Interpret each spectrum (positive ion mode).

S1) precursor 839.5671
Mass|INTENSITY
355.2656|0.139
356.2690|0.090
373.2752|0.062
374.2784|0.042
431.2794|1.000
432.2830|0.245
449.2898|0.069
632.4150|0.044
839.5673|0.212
Ion formula C48H80NaO10+; adduct and structure open. Class: Steroids and steroid derivatives. Confidence 1.00. Observed at 4.6 min.

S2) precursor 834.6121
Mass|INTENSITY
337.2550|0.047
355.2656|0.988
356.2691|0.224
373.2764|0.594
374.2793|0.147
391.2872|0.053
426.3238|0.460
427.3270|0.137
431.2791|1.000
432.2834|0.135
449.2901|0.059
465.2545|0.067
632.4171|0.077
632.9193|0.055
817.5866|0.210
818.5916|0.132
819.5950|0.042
Ion formula C48H84NO10+; adduct and structure open. Class: Steroids and steroid derivatives. Confidence 0.97. Observed at 4.6 min.

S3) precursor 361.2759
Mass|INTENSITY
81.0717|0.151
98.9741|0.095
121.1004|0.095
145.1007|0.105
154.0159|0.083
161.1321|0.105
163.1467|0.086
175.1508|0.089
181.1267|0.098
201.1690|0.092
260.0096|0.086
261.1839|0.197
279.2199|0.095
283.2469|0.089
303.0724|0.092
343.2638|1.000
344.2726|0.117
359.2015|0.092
Ion formula C23H37O3+; adduct and structure open. Confidence 0.94. Observed at 4.8 min.

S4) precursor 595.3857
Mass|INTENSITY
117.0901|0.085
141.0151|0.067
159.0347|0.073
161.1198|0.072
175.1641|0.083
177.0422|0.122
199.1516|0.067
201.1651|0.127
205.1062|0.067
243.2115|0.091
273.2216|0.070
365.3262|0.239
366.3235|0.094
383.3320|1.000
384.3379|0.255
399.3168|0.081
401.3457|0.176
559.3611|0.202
Ion formula C33H55O9+; adduct and structure open. Class: Steroids and steroid derivatives. Confidence 0.96. Observed at 4.8 min.

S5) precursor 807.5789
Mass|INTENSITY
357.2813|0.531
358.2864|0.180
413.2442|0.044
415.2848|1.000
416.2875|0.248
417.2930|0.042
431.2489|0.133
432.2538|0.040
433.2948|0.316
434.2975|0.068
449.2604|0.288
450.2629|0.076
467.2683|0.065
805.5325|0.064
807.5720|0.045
Ion formula C48H80NaO8+; adduct and structure open. Confidence 1.00. Observed at 5.2 min.

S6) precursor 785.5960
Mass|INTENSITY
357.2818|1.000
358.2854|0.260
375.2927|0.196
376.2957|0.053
Ion formula C48H81O8+; adduct and structure open. Class: Steroids and steroid derivatives. Confidence 1.00. Observed at 5.2 min.

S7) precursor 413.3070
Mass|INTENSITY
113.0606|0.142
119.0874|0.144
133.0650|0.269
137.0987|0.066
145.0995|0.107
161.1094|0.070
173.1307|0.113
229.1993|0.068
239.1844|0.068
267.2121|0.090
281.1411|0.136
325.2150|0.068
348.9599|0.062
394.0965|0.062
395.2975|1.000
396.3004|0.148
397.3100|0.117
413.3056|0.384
Ion formula C27H41O3+; adduct and structure open. Confidence 0.97. Observed at 5.4 min.

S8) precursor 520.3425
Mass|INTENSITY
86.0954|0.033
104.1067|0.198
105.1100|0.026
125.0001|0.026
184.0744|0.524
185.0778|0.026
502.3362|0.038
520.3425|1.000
[M+H]+ of LPC 18:2, C26H50NO7P (rule-based lipid annotation). The chain is known only by its carbons and double bonds. Observed at 5.8 min.

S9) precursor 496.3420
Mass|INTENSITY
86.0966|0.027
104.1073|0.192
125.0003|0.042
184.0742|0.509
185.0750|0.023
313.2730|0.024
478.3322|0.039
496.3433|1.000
Lipid: LPC 16:0 (C24H50NO7P, [M+H]+). The spectrum gives chain length, not branching or attachment site. Observed at 6.1 min.

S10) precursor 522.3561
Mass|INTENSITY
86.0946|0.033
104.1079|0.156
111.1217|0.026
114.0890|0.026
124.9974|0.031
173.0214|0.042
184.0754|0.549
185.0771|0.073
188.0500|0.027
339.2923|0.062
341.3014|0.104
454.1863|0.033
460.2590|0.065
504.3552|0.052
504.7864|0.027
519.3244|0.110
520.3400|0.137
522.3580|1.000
Ion formula C26H53NO7P+; adduct and structure open. Class: Glycerophospholipids. Confidence 0.98. Observed at 6.3 min.

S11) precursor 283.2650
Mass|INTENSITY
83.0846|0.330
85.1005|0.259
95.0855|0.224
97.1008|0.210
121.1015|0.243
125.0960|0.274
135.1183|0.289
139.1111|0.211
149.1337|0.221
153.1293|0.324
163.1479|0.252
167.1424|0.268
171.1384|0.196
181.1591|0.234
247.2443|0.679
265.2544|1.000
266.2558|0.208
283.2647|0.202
Ion formula C18H35O2+; adduct and structure open. Confidence 1.00. Observed at 6.3 min.

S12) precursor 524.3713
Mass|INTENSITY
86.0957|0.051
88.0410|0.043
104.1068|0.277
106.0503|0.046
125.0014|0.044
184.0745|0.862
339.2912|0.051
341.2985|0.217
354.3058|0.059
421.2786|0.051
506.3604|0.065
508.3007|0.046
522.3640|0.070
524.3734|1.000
Lipid: LPC 18:0 (C26H54NO7P, [M+H]+). The spectrum gives chain length, not branching or attachment site. Observed at 7.0 min.

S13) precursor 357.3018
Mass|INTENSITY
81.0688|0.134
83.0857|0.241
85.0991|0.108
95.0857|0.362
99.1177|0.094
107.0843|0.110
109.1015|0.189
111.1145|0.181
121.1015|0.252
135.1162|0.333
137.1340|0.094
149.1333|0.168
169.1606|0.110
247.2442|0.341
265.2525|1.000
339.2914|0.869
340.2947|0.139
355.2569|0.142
Tentative: MG 18:1 (C21H40O4, [M+H]+). The chain is known only by its carbons and double bonds. Belongs to monoacylglycerol. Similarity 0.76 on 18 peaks. Observed at 7.1 min.

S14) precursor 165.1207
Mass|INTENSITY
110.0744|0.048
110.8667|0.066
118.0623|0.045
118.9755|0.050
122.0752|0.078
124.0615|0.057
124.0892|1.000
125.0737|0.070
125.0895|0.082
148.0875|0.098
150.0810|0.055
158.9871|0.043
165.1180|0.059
No confident match or formula. Observed at 8.3 min.

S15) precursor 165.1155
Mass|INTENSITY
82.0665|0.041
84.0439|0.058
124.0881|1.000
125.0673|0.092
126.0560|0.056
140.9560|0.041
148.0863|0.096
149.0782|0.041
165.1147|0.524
Ion formula C8H13N4+; adduct and structure open. Confidence 1.00. Observed at 10.0 min.

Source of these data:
Organism: Homo sapiens
Acquired on: impact
Clinical group: healthy
Extract: ethanol-water (9:1)
Method: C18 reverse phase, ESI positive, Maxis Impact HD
Time: day 0
Material: feces
Study: Malawi Legume Study
